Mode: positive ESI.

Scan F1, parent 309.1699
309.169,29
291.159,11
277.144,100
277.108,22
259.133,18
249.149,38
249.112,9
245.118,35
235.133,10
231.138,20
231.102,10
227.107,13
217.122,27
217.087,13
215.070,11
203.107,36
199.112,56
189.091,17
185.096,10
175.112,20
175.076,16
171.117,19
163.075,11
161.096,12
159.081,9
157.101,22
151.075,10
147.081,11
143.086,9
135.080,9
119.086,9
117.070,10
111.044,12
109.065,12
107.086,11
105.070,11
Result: Ion formula C17H25O5+; adduct and structure open. Confidence 1.00. Retention 496 s.
Peak assignments: 309.169 precursor | 291.159 C17H23O4+ (loss of H2O) | 277.144 C16H21O4+ (loss of CH4O) | 259.133 C16H19O3+ (loss of CH6O2) | 249.149 C15H21O3+ (loss of C2H4O2) | 249.112 C14H17O4+ (loss of C3H8O) | 245.118 C15H17O3+ (loss of C2H8O2) | 235.133 C14H19O3+ (loss of C3H6O2) | 231.138 C15H19O2+ (loss of C2H6O3) | 231.102 C14H15O3+ (loss of C3H10O2) | 227.107 C15H15O2+ (loss of C2H10O3) | 217.122 C14H17O2+ (loss of C3H8O3) | 203.107 C13H15O2+ (loss of C4H10O3) | 199.112 C14H15O+ (loss of C3H10O4) | 189.091 C12H13O2+ (loss of C5H12O3) | 175.112 C12H15O+ (loss of C5H10O4) | 175.076 C11H11O2+ (loss of C6H14O3) | 171.117 C13H15+ (loss of C4H10O5) | 163.075 C10H11O2+ (loss of C7H14O3) | 161.096 C11H13O+ (loss of C6H12O4) | 159.081 C11H11O+ (loss of C6H14O4) | 157.101 C12H13+ (loss of C5H12O5) | 151.075 C9H11O2+ (loss of C8H14O3) | 147.081 C10H11O+ (loss of C7H14O4) | 143.086 C11H11+ (loss of C6H14O5) | 135.080 C9H11O+ (loss of C8H14O4) | 119.086 C9H11+ (loss of C8H14O5) | 117.070 C9H9+ (loss of C8H16O5) | 111.044 C6H7O2+ (loss of C11H18O3) | 109.065 C7H9O+ | 107.086 C8H11+ | 105.070 C8H9+

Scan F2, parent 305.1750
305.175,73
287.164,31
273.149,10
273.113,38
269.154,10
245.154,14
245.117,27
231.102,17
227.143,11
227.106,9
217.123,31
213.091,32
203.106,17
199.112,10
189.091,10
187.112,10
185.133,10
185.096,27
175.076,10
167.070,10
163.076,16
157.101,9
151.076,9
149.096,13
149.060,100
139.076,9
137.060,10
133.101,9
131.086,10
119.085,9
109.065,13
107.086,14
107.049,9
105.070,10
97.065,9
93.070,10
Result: Ion formula C18H25O4+; adduct and structure open. Confidence 0.99. Retention 498 s.
Structure candidates for C18H24O4 [M+H]+, most likely first: C=CCC1=C(C)C(O)(C=CC(C)=CC(=O)O)C(C)(C)CC1=O, p=0.08 | CC(C=CC1(O)C(C)=C(C2CC2)C(=O)CC1(C)C)=CC(=O)O, p=0.05 | C=CCC1(C)CC(=O)C=C(C)C1(O)C=CC(C)=CC(=O)OC, p=0.04 | something else, p=0.83
Peak assignments: 305.175 precursor | 287.164 C18H23O3+ (loss of H2O) | 273.149 C17H21O3+ (loss of CH4O) | 269.154 C18H21O2+ (loss of 2 H2O) | 245.154 C16H21O2+ (loss of C2H4O2) | 245.117 C15H17O3+ (loss of C3H8O) | 231.102 C14H15O3+ (loss of C4H10O) | 227.143 C16H19O+ (loss of C2H6O3) | 227.106 C15H15O2+ (loss of C3H10O2) | 217.123 C14H17O2+ (loss of C4H8O2) | 203.106 C13H15O2+ (loss of C5H10O2) | 199.112 C14H15O+ (loss of C4H10O3) | 189.091 C12H13O2+ (loss of C6H12O2) | 187.112 C13H15O+ (loss of C5H10O3) | 185.133 C14H17+ (loss of C4H8O4) | 185.096 C13H13O+ (loss of C5H12O3) | 175.076 C11H11O2+ (loss of C7H14O2) | 167.070 C9H11O3+ (loss of C9H14O) | 163.076 C10H11O2+ (loss of C8H14O2) | 157.101 C12H13+ (loss of C6H12O4) | 151.076 C9H11O2+ (loss of C9H14O2) | 149.096 C10H13O+ (loss of C8H12O3) | 149.060 C9H9O2+ (loss of C9H16O2) | 139.076 C8H11O2+ (loss of C10H14O2) | 137.060 C8H9O2+ (loss of C10H16O2) | 133.101 C10H13+ (loss of C8H12O4) | 131.086 C10H11+ (loss of C8H14O4) | 119.085 C9H11+ (loss of C9H14O4) | 109.065 C7H9O+ (loss of C11H16O3) | 107.086 C8H11+ (loss of C10H14O4) | 107.049 C7H7O+ (loss of C11H18O3) | 105.070 C8H9+ | 97.065 C6H9O+ | 93.070 C7H9+

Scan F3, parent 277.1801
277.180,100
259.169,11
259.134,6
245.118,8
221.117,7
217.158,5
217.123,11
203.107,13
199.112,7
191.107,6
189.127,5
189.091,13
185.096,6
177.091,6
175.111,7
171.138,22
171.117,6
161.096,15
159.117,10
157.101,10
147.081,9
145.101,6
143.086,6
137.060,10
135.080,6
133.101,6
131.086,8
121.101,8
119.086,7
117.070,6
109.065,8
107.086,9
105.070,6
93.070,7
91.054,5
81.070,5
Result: Ion formula C17H25O3+; adduct and structure open. Confidence 1.00. Retention 502 s.
Peak assignments: 277.180 precursor | 259.169 C17H23O2+ (loss of H2O) | 221.117 C13H17O3+ (loss of C4H8) | 217.158 C15H21O+ (loss of C2H4O2) | 217.123 C14H17O2+ (loss of C3H8O) | 203.107 C13H15O2+ (loss of C4H10O) | 199.112 C14H15O+ (loss of C3H10O2) | 191.107 C12H15O2+ (loss of C5H10O) | 189.127 C13H17O+ (loss of C4H8O2) | 189.091 C12H13O2+ (loss of C5H12O) | 177.091 C11H13O2+ (loss of C6H12O) | 175.111 C12H15O+ (loss of C5H10O2) | 171.138 C10H19O2+ (loss of C7H6O) | 171.117 C13H15+ (loss of C4H10O3) | 161.096 C11H13O+ (loss of C6H12O2) | 159.117 C12H15+ (loss of C5H10O3) | 157.101 C12H13+ (loss of C5H12O3) | 147.081 C10H11O+ (loss of C7H14O2) | 145.101 C11H13+ (loss of C6H12O3) | 143.086 C11H11+ (loss of C6H14O3) | 137.060 C8H9O2+ (loss of C9H16O) | 135.080 C9H11O+ (loss of C8H14O2) | 133.101 C10H13+ (loss of C7H12O3) | 131.086 C10H11+ (loss of C7H14O3) | 121.101 C9H13+ (loss of C8H12O3) | 119.086 C9H11+ (loss of C8H14O3) | 117.070 C9H9+ (loss of C8H16O3) | 109.065 C7H9O+ (loss of C10H16O2) | 107.086 C8H11+ (loss of C9H14O3) | 105.070 C8H9+ (loss of C9H16O3) | 93.070 C7H9+ (loss of C10H16O3) | 91.054 C7H7+ (loss of C10H18O3) | 81.070 C6H9+ (loss of C11H16O3)

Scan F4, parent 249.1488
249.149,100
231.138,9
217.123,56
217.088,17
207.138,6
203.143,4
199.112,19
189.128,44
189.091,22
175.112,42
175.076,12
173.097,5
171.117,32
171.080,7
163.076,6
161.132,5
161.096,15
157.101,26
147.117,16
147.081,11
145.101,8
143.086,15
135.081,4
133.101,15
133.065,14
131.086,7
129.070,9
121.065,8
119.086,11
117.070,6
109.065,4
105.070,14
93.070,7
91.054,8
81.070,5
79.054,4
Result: Ion formula C15H21O3+; adduct and structure open. Confidence 1.00. Retention 506 s.
Peak assignments: 249.149 precursor | 231.138 C15H19O2+ (loss of H2O) | 217.123 C14H17O2+ (loss of CH4O) | 207.138 C13H19O2+ (loss of C2H2O) | 203.143 C14H19O+ (loss of CH2O2) | 199.112 C14H15O+ (loss of CH6O2) | 189.128 C13H17O+ (loss of C2H4O2) | 189.091 C12H13O2+ (loss of C3H8O) | 175.112 C12H15O+ (loss of C3H6O2) | 175.076 C11H11O2+ (loss of C4H10O) | 173.097 C12H13O+ (loss of C3H8O2) | 171.117 C13H15+ (loss of C2H6O3) | 171.080 C12H11O+ (loss of C3H10O2) | 163.076 C10H11O2+ (loss of C5H10O) | 161.132 C12H17+ (loss of C3H4O3) | 161.096 C11H13O+ (loss of C4H8O2) | 157.101 C12H13+ (loss of C3H8O3) | 147.117 C11H15+ (loss of C4H6O3) | 147.081 C10H11O+ (loss of C5H10O2) | 145.101 C11H13+ (loss of C4H8O3) | 143.086 C11H11+ (loss of C4H10O3) | 135.081 C9H11O+ (loss of C6H10O2) | 133.101 C10H13+ (loss of C5H8O3) | 133.065 C9H9O+ (loss of C6H12O2) | 131.086 C10H11+ (loss of C5H10O3) | 129.070 C10H9+ (loss of C5H12O3) | 121.065 C8H9O+ (loss of C7H12O2) | 119.086 C9H11+ (loss of C6H10O3) | 117.070 C9H9+ (loss of C6H12O3) | 109.065 C7H9O+ (loss of C8H12O2) | 105.070 C8H9+ (loss of C7H12O3) | 93.070 C7H9+ (loss of C8H12O3) | 91.054 C7H7+ (loss of C8H14O3) | 81.070 C6H9+ (loss of C9H12O3) | 79.054 C6H7+ (loss of C9H14O3)

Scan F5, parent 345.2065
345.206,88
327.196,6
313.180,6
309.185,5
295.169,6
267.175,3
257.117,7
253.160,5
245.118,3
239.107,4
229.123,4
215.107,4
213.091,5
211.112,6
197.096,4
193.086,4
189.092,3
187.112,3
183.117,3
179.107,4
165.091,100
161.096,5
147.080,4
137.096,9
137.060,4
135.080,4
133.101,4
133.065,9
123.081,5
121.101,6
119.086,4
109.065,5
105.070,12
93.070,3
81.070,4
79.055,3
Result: Ion formula C21H29O4+; adduct and structure open. Confidence 1.00. Retention 512 s.
Peak assignments: 345.206 precursor | 327.196 C21H27O3+ (loss of H2O) | 313.180 C20H25O3+ (loss of CH4O) | 309.185 C21H25O2+ (loss of 2 H2O) | 295.169 C20H23O2+ (loss of CH6O2) | 257.117 C16H17O3+ (loss of C5H12O) | 229.123 C15H17O2+ (loss of C6H12O2) | 215.107 C14H15O2+ (loss of C7H14O2) | 213.091 C14H13O2+ (loss of C7H16O2) | 211.112 C15H15O+ (loss of C6H14O3) | 197.096 C14H13O+ (loss of C7H16O3) | 179.107 C11H15O2+ (loss of C10H14O2) | 165.091 C10H13O2+ (loss of C11H16O2) | 161.096 C11H13O+ (loss of C10H16O3) | 147.080 C10H11O+ (loss of C11H18O3) | 137.096 C9H13O+ | 135.080 C9H11O+ | 133.065 C9H9O+ | 123.081 C8H11O+ | 121.101 C9H13+ | 109.065 C7H9O+ | 105.070 C8H9+ | 81.070 C6H9+

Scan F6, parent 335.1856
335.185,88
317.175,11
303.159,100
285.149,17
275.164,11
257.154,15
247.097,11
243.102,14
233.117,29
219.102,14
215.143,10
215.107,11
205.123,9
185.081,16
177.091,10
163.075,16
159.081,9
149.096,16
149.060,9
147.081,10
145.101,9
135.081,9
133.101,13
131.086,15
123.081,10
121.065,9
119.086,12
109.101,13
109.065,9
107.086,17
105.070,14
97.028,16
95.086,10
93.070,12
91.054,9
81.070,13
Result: Ion formula C19H27O5+; adduct and structure open. Confidence 0.99. Retention 513 s.
Peak assignments: 335.185 precursor | 317.175 C19H25O4+ (loss of H2O) | 303.159 C18H23O4+ (loss of CH4O) | 285.149 C18H21O3+ (loss of CH6O2) | 275.164 C17H23O3+ (loss of C2H4O2) | 257.154 C17H21O2+ (loss of C2H6O3) | 247.097 C14H15O4+ (loss of C5H12O) | 233.117 C14H17O3+ (loss of C5H10O2) | 219.102 C13H15O3+ (loss of C6H12O2) | 215.143 C15H19O+ (loss of C4H8O4) | 215.107 C14H15O2+ (loss of C5H12O3) | 205.123 C13H17O2+ (loss of C6H10O3) | 185.081 C9H13O4+ (loss of C10H14O) | 177.091 C11H13O2+ (loss of C8H14O3) | 163.075 C10H11O2+ (loss of C9H16O3) | 159.081 C11H11O+ (loss of C8H16O4) | 149.096 C10H13O+ (loss of C9H14O4) | 149.060 C9H9O2+ (loss of C10H18O3) | 147.081 C10H11O+ (loss of C9H16O4) | 145.101 C11H13+ (loss of C8H14O5) | 135.081 C9H11O+ | 133.101 C10H13+ | 131.086 C10H11+ | 123.081 C8H11O+ | 121.065 C8H9O+ | 119.086 C9H11+ | 109.101 C8H13+ | 109.065 C7H9O+ | 107.086 C8H11+ | 105.070 C8H9+ | 97.028 C5H5O2+ | 95.086 C7H11+ | 93.070 C7H9+ | 91.054 C7H7+ | 81.070 C6H9+

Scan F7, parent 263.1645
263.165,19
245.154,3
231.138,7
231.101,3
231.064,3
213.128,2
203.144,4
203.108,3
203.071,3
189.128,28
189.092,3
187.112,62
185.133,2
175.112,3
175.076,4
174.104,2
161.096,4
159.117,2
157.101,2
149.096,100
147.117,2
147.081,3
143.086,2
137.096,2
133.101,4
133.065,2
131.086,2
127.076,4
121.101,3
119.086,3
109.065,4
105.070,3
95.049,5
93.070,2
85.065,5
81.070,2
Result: Ion formula C16H23O3+; adduct and structure open. Confidence 1.00. Retention 515 s.
Peak assignments: 263.165 precursor | 231.138 C15H19O2+ (loss of CH4O) | 189.128 C13H17O+ (loss of C3H6O2) | 187.112 C13H15O+ (loss of C3H8O2) | 175.076 C11H11O2+ (loss of C5H12O) | 149.096 C10H13O+ (loss of C6H10O2) | 95.049 C6H7O+ (loss of C10H16O2) | 85.065 C5H9O+ (loss of C11H14O2)

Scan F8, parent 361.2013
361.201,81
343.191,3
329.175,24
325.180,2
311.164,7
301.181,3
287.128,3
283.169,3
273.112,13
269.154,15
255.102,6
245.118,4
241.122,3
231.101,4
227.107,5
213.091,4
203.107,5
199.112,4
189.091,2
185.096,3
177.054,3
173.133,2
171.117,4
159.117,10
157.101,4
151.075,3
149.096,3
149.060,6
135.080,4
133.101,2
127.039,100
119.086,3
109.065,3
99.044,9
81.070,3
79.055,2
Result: Ion formula C21H29O5+; adduct and structure open. Confidence 0.98. Retention 517 s.
Peak assignments: 361.201 precursor | 329.175 C20H25O4+ (loss of CH4O) | 311.164 C20H23O3+ (loss of CH6O2) | 273.112 C16H17O4+ (loss of C5H12O) | 269.154 C18H21O2+ (loss of C3H8O3) | 245.118 C15H17O3+ (loss of C6H12O2) | 227.107 C15H15O2+ (loss of C6H14O3) | 203.107 C13H15O2+ (loss of C8H14O3) | 159.117 C12H15+ | 149.060 C9H9O2+ | 127.039 C6H7O3+ | 99.044 C5H7O2+

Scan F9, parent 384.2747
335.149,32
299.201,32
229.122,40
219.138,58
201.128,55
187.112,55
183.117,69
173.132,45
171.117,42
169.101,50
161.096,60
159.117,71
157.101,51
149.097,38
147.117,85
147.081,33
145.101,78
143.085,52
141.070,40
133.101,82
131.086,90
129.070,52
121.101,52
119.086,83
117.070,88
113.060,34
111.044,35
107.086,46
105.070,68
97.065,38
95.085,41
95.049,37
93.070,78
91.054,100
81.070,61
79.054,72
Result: C21H38NO5+; most likely C21H34O5 as [M+NH4]+. No structure assigned. Confidence 0.95. Retention 517 s.
Peak assignments: 299.201 C20H27O2+ (loss of CH11NO3) | 201.128 C14H17O+ (loss of C7H21NO4) | 187.112 C13H15O+ (loss of C8H23NO4) | 183.117 C14H15+ | 173.132 C13H17+ | 171.117 C13H15+ | 169.101 C13H13+ | 161.096 C11H13O+ | 159.117 C12H15+ | 157.101 C12H13+ | 149.097 C10H13O+ | 147.117 C11H15+ | 147.081 C10H11O+ | 145.101 C11H13+ | 143.085 C11H11+ | 141.070 C11H9+ | 133.101 C10H13+ | 131.086 C10H11+ | 129.070 C10H9+ | 121.101 C9H13+ | 119.086 C9H11+ | 117.070 C9H9+ | 113.060 C6H9O2+ | 111.044 C6H7O2+ | 107.086 C8H11+ | 105.070 C8H9+ | 97.065 C6H9O+ | 95.085 C7H11+ | 95.049 C6H7O+ | 93.070 C7H9+ | 91.054 C7H7+ | 81.070 C6H9+ | 79.054 C6H7+

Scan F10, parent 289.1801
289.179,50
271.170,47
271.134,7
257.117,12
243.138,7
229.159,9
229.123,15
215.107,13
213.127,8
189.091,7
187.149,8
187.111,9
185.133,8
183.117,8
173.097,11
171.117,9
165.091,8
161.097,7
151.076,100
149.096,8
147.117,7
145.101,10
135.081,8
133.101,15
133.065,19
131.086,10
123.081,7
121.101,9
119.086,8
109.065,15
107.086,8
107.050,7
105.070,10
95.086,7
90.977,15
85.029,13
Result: Ion formula C18H25O3+; adduct and structure open. Confidence 1.00. Retention 518 s.
Peak assignments: 289.179 precursor | 271.170 C18H23O2+ (loss of H2O) | 243.138 C16H19O2+ (loss of C2H6O) | 229.159 C16H21O+ (loss of C2H4O2) | 229.123 C15H17O2+ (loss of C3H8O) | 215.107 C14H15O2+ (loss of C4H10O) | 213.127 C15H17O+ (loss of C3H8O2) | 189.091 C12H13O2+ (loss of C6H12O) | 187.149 C14H19+ (loss of C4H6O3) | 187.111 C13H15O+ (loss of C5H10O2) | 185.133 C14H17+ (loss of C4H8O3) | 183.117 C14H15+ (loss of C4H10O3) | 173.097 C12H13O+ (loss of C6H12O2) | 171.117 C13H15+ (loss of C5H10O3) | 165.091 C10H13O2+ (loss of C8H12O) | 161.097 C11H13O+ (loss of C7H12O2) | 151.076 C9H11O2+ (loss of C9H14O) | 149.096 C10H13O+ (loss of C8H12O2) | 147.117 C11H15+ (loss of C7H10O3) | 145.101 C11H13+ (loss of C7H12O3) | 135.081 C9H11O+ (loss of C9H14O2) | 133.101 C10H13+ (loss of C8H12O3) | 133.065 C9H9O+ (loss of C9H16O2) | 131.086 C10H11+ (loss of C8H14O3) | 123.081 C8H11O+ (loss of C10H14O2) | 121.101 C9H13+ (loss of C9H12O3) | 119.086 C9H11+ (loss of C9H14O3) | 109.065 C7H9O+ (loss of C11H16O2) | 107.086 C8H11+ (loss of C10H14O3) | 107.050 C7H7O+ (loss of C11H18O2) | 105.070 C8H9+ (loss of C10H16O3) | 95.086 C7H11+ (loss of C11H14O3) | 85.029 C4H5O2+

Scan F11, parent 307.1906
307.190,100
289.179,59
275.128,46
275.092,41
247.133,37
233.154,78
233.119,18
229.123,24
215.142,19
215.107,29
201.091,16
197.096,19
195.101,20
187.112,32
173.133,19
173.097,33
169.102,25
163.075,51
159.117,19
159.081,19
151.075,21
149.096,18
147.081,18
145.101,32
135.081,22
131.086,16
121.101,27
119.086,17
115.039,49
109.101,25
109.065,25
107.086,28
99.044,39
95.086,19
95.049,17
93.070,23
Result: Ion formula C18H27O4+; adduct and structure open. Confidence 0.98. Retention 520 s.
Peak assignments: 307.190 precursor | 289.179 C18H25O3+ (loss of H2O) | 247.133 C15H19O3+ (loss of C3H8O) | 233.154 C15H21O2+ (loss of C3H6O2) | 229.123 C15H17O2+ (loss of C3H10O2) | 195.101 C11H15O3+ (loss of C7H12O) | 187.112 C13H15O+ (loss of C5H12O3) | 173.133 C13H17+ (loss of C5H10O4) | 173.097 C12H13O+ (loss of C6H14O3) | 163.075 C10H11O2+ (loss of C8H16O2) | 159.117 C12H15+ (loss of C6H12O4) | 159.081 C11H11O+ (loss of C7H16O3) | 151.075 C9H11O2+ (loss of C9H16O2) | 149.096 C10H13O+ (loss of C8H14O3) | 147.081 C10H11O+ (loss of C8H16O3) | 145.101 C11H13+ (loss of C7H14O4) | 135.081 C9H11O+ (loss of C9H16O3) | 131.086 C10H11+ (loss of C8H16O4) | 121.101 C9H13+ (loss of C9H14O4) | 119.086 C9H11+ (loss of C9H16O4) | 115.039 C5H7O3+ (loss of C13H20O) | 109.101 C8H13+ (loss of C10H14O4) | 109.065 C7H9O+ (loss of C11H18O3) | 107.086 C8H11+ | 99.044 C5H7O2+ | 95.086 C7H11+ | 95.049 C6H7O+ | 93.070 C7H9+

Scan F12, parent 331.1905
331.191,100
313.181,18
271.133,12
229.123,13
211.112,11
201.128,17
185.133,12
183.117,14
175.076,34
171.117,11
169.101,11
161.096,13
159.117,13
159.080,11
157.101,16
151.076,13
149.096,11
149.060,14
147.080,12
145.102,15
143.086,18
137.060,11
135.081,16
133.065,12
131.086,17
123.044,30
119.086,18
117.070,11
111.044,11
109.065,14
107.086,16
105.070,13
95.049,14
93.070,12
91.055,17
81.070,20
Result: Ion formula C20H27O4+; adduct and structure open. Confidence 1.00. Retention 521 s.
Peak assignments: 331.191 precursor | 313.181 C20H25O3+ (loss of H2O) | 271.133 C17H19O3+ (loss of C3H8O) | 229.123 C15H17O2+ (loss of C5H10O2) | 211.112 C15H15O+ (loss of C5H12O3) | 201.128 C14H17O+ (loss of C6H10O3) | 185.133 C14H17+ (loss of C6H10O4) | 183.117 C14H15+ (loss of C6H12O4) | 175.076 C11H11O2+ (loss of C9H16O2) | 171.117 C13H15+ (loss of C7H12O4) | 169.101 C13H13+ (loss of C7H14O4) | 161.096 C11H13O+ (loss of C9H14O3) | 159.117 C12H15+ (loss of C8H12O4) | 159.080 C11H11O+ (loss of C9H16O3) | 157.101 C12H13+ (loss of C8H14O4) | 151.076 C9H11O2+ (loss of C11H16O2) | 149.096 C10H13O+ (loss of C10H14O3) | 149.060 C9H9O2+ (loss of C11H18O2) | 147.080 C10H11O+ (loss of C10H16O3) | 145.102 C11H13+ (loss of C9H14O4) | 143.086 C11H11+ (loss of C9H16O4) | 137.060 C8H9O2+ (loss of C12H18O2) | 135.081 C9H11O+ (loss of C11H16O3) | 133.065 C9H9O+ (loss of C11H18O3) | 131.086 C10H11+ | 123.044 C7H7O2+ | 119.086 C9H11+ | 117.070 C9H9+ | 111.044 C6H7O2+ | 109.065 C7H9O+ | 107.086 C8H11+ | 105.070 C8H9+ | 95.049 C6H7O+ | 93.070 C7H9+ | 91.055 C7H7+ | 81.070 C6H9+

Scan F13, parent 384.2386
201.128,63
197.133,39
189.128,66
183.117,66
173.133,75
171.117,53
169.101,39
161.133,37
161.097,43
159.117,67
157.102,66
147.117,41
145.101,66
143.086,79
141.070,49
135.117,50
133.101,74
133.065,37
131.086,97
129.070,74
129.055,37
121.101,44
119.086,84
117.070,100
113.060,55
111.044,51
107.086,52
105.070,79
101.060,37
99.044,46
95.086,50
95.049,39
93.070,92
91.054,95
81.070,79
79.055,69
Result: C20H34NO6+; most likely C20H30O6 as [M+NH4]+. No structure assigned. Confidence 0.98. Retention 522 s.
Peak assignments: 201.128 C14H17O+ (loss of C6H17NO5) | 197.133 C15H17+ (loss of C5H17NO6) | 189.128 C13H17O+ (loss of C7H17NO5) | 183.117 C14H15+ | 173.133 C13H17+ | 171.117 C13H15+ | 169.101 C13H13+ | 161.133 C12H17+ | 161.097 C11H13O+ | 159.117 C12H15+ | 157.102 C12H13+ | 147.117 C11H15+ | 145.101 C11H13+ | 143.086 C11H11+ | 141.070 C11H9+ | 135.117 C10H15+ | 133.101 C10H13+ | 133.065 C9H9O+ | 131.086 C10H11+ | 129.070 C10H9+ | 129.055 C6H9O3+ | 121.101 C9H13+ | 119.086 C9H11+ | 117.070 C9H9+ | 113.060 C6H9O2+ | 111.044 C6H7O2+ | 107.086 C8H11+ | 105.070 C8H9+ | 101.060 C5H9O2+ | 99.044 C5H7O2+ | 95.086 C7H11+ | 95.049 C6H7O+ | 93.070 C7H9+ | 91.054 C7H7+ | 81.070 C6H9+ | 79.055 C6H7+

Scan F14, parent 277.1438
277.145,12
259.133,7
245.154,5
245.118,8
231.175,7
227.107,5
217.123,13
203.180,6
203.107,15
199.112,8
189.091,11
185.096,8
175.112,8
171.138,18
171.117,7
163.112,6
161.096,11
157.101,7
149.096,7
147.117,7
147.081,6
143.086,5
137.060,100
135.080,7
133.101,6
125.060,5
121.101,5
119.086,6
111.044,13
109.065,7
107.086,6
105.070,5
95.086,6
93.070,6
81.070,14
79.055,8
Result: Ion formula C16H21O4+; adduct and structure open. Confidence 1.00. Retention 523 s.
Peak assignments: 277.145 precursor | 259.133 C16H19O3+ (loss of H2O) | 245.118 C15H17O3+ (loss of CH4O) | 227.107 C15H15O2+ (loss of CH6O2) | 217.123 C14H17O2+ (loss of C2H4O2) | 203.107 C13H15O2+ (loss of C3H6O2) | 199.112 C14H15O+ (loss of C2H6O3) | 189.091 C12H13O2+ (loss of C4H8O2) | 185.096 C13H13O+ (loss of C3H8O3) | 175.112 C12H15O+ (loss of C4H6O3) | 171.117 C13H15+ (loss of C3H6O4) | 163.112 C11H15O+ (loss of C5H6O3) | 161.096 C11H13O+ (loss of C5H8O3) | 157.101 C12H13+ (loss of C4H8O4) | 149.096 C10H13O+ (loss of C6H8O3) | 147.117 C11H15+ (loss of C5H6O4) | 147.081 C10H11O+ (loss of C6H10O3) | 143.086 C11H11+ (loss of C5H10O4) | 137.060 C8H9O2+ (loss of C8H12O2) | 135.080 C9H11O+ (loss of C7H10O3) | 133.101 C10H13+ (loss of C6H8O4) | 125.060 C7H9O2+ (loss of C9H12O2) | 121.101 C9H13+ (loss of C7H8O4) | 119.086 C9H11+ (loss of C7H10O4) | 111.044 C6H7O2+ (loss of C10H14O2) | 109.065 C7H9O+ (loss of C9H12O3) | 107.086 C8H11+ (loss of C8H10O4) | 105.070 C8H9+ (loss of C8H12O4) | 95.086 C7H11+ (loss of C9H10O4) | 93.070 C7H9+ (loss of C9H12O4) | 81.070 C6H9+ (loss of C10H12O4) | 79.055 C6H7+ (loss of C10H14O4)

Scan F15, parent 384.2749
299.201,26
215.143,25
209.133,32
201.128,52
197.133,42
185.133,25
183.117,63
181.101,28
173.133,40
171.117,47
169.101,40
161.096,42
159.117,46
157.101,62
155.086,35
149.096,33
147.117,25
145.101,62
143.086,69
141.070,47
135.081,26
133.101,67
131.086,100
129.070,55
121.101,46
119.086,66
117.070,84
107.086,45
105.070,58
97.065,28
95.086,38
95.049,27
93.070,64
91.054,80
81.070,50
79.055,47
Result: Ion formula C21H38NO5+; adduct and structure open. Confidence 0.99. Retention 523 s.
Peak assignments: 299.201 C20H27O2+ (loss of CH11NO3) | 209.133 C16H17+ (loss of C5H21NO5) | 201.128 C14H17O+ (loss of C7H21NO4) | 197.133 C15H17+ (loss of C6H21NO5) | 185.133 C14H17+ (loss of C7H21NO5) | 183.117 C14H15+ | 181.101 C14H13+ | 173.133 C13H17+ | 171.117 C13H15+ | 169.101 C13H13+ | 161.096 C11H13O+ | 159.117 C12H15+ | 157.101 C12H13+ | 155.086 C12H11+ | 149.096 C10H13O+ | 147.117 C11H15+ | 145.101 C11H13+ | 143.086 C11H11+ | 141.070 C11H9+ | 135.081 C9H11O+ | 133.101 C10H13+ | 131.086 C10H11+ | 129.070 C10H9+ | 121.101 C9H13+ | 119.086 C9H11+ | 117.070 C9H9+ | 107.086 C8H11+ | 105.070 C8H9+ | 97.065 C6H9O+ | 95.086 C7H11+ | 95.049 C6H7O+ | 93.070 C7H9+ | 91.054 C7H7+ | 81.070 C6H9+ | 79.055 C6H7+

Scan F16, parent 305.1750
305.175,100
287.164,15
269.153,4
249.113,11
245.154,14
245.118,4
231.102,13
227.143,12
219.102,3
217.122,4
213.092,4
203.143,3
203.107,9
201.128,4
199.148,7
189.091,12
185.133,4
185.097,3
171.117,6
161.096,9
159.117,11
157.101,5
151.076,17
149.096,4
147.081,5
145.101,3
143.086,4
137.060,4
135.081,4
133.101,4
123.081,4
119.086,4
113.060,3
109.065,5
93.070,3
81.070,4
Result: Ion formula C18H25O4+; adduct and structure open. Confidence 1.00. Retention 526 s.
Peak assignments: 305.175 precursor | 287.164 C18H23O3+ (loss of H2O) | 269.153 C18H21O2+ (loss of 2 H2O) | 249.113 C14H17O4+ (loss of C4H8) | 245.154 C16H21O2+ (loss of C2H4O2) | 245.118 C15H17O3+ (loss of C3H8O) | 231.102 C14H15O3+ (loss of C4H10O) | 227.143 C16H19O+ (loss of C2H6O3) | 219.102 C13H15O3+ (loss of C5H10O) | 217.122 C14H17O2+ (loss of C4H8O2) | 203.143 C14H19O+ (loss of C4H6O3) | 203.107 C13H15O2+ (loss of C5H10O2) | 201.128 C14H17O+ (loss of C4H8O3) | 199.148 C15H19+ (loss of C3H6O4) | 189.091 C12H13O2+ (loss of C6H12O2) | 185.133 C14H17+ (loss of C4H8O4) | 185.097 C13H13O+ (loss of C5H12O3) | 171.117 C13H15+ (loss of C5H10O4) | 161.096 C11H13O+ (loss of C7H12O3) | 159.117 C12H15+ (loss of C6H10O4) | 157.101 C12H13+ (loss of C6H12O4) | 151.076 C9H11O2+ (loss of C9H14O2) | 149.096 C10H13O+ (loss of C8H12O3) | 147.081 C10H11O+ (loss of C8H14O3) | 145.101 C11H13+ (loss of C7H12O4) | 143.086 C11H11+ (loss of C7H14O4) | 137.060 C8H9O2+ (loss of C10H16O2) | 135.081 C9H11O+ (loss of C9H14O3) | 133.101 C10H13+ (loss of C8H12O4) | 123.081 C8H11O+ (loss of C10H14O3) | 119.086 C9H11+ (loss of C9H14O4) | 113.060 C6H9O2+ (loss of C12H16O2) | 109.065 C7H9O+ (loss of C11H16O3) | 93.070 C7H9+ | 81.070 C6H9+

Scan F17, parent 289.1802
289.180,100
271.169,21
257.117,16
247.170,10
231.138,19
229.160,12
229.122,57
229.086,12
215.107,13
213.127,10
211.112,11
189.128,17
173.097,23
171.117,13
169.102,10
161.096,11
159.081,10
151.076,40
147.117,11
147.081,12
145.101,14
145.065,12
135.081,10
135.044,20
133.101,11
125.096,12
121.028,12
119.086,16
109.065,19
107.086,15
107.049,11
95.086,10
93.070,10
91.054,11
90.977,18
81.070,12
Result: Ion formula C18H25O3+; adduct and structure open. Confidence 1.00. Retention 526 s.
Peak assignments: 289.180 precursor | 271.169 C18H23O2+ (loss of H2O) | 247.170 C16H23O2+ (loss of C2H2O) | 231.138 C15H19O2+ (loss of C3H6O) | 229.160 C16H21O+ (loss of C2H4O2) | 229.122 C15H17O2+ (loss of C3H8O) | 215.107 C14H15O2+ (loss of C4H10O) | 213.127 C15H17O+ (loss of C3H8O2) | 211.112 C15H15O+ (loss of C3H10O2) | 189.128 C13H17O+ (loss of C5H8O2) | 173.097 C12H13O+ (loss of C6H12O2) | 171.117 C13H15+ (loss of C5H10O3) | 169.102 C13H13+ (loss of C5H12O3) | 161.096 C11H13O+ (loss of C7H12O2) | 159.081 C11H11O+ (loss of C7H14O2) | 151.076 C9H11O2+ (loss of C9H14O) | 147.117 C11H15+ (loss of C7H10O3) | 147.081 C10H11O+ (loss of C8H14O2) | 145.101 C11H13+ (loss of C7H12O3) | 145.065 C10H9O+ (loss of C8H16O2) | 135.081 C9H11O+ (loss of C9H14O2) | 135.044 C8H7O2+ (loss of C10H18O) | 133.101 C10H13+ (loss of C8H12O3) | 125.096 C8H13O+ (loss of C10H12O2) | 121.028 C7H5O2+ (loss of C11H20O) | 119.086 C9H11+ (loss of C9H14O3) | 109.065 C7H9O+ (loss of C11H16O2) | 107.086 C8H11+ (loss of C10H14O3) | 107.049 C7H7O+ (loss of C11H18O2) | 95.086 C7H11+ (loss of C11H14O3) | 93.070 C7H9+ (loss of C11H16O3) | 91.054 C7H7+ (loss of C11H18O3) | 81.070 C6H9+

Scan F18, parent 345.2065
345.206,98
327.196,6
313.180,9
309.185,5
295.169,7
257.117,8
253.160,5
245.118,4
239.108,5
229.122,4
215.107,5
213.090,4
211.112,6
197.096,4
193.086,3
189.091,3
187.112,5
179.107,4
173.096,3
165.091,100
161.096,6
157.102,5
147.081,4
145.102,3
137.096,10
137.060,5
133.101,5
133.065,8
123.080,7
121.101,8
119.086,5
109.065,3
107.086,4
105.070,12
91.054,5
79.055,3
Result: Ion formula C21H29O4+; adduct and structure open. Confidence 1.00. Retention 526 s.
Peak assignments: 345.206 precursor | 327.196 C21H27O3+ (loss of H2O) | 313.180 C20H25O3+ (loss of CH4O) | 309.185 C21H25O2+ (loss of 2 H2O) | 295.169 C20H23O2+ (loss of CH6O2) | 257.117 C16H17O3+ (loss of C5H12O) | 245.118 C15H17O3+ (loss of C6H12O) | 229.122 C15H17O2+ (loss of C6H12O2) | 215.107 C14H15O2+ (loss of C7H14O2) | 211.112 C15H15O+ (loss of C6H14O3) | 187.112 C13H15O+ (loss of C8H14O3) | 165.091 C10H13O2+ (loss of C11H16O2) | 161.096 C11H13O+ (loss of C10H16O3) | 157.102 C12H13+ (loss of C9H16O4) | 147.081 C10H11O+ (loss of C11H18O3) | 137.096 C9H13O+ | 137.060 C8H9O2+ | 133.101 C10H13+ | 133.065 C9H9O+ | 123.080 C8H11O+ | 121.101 C9H13+ | 119.086 C9H11+ | 105.070 C8H9+ | 91.054 C7H7+

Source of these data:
Source given for the study: Ocean Environmental Samples
MS platform: Q Exactive
Run details: method: Q Exactive
Project: 220420 EcoHABMBARI0421 EnvMetabOrbi
MassIVE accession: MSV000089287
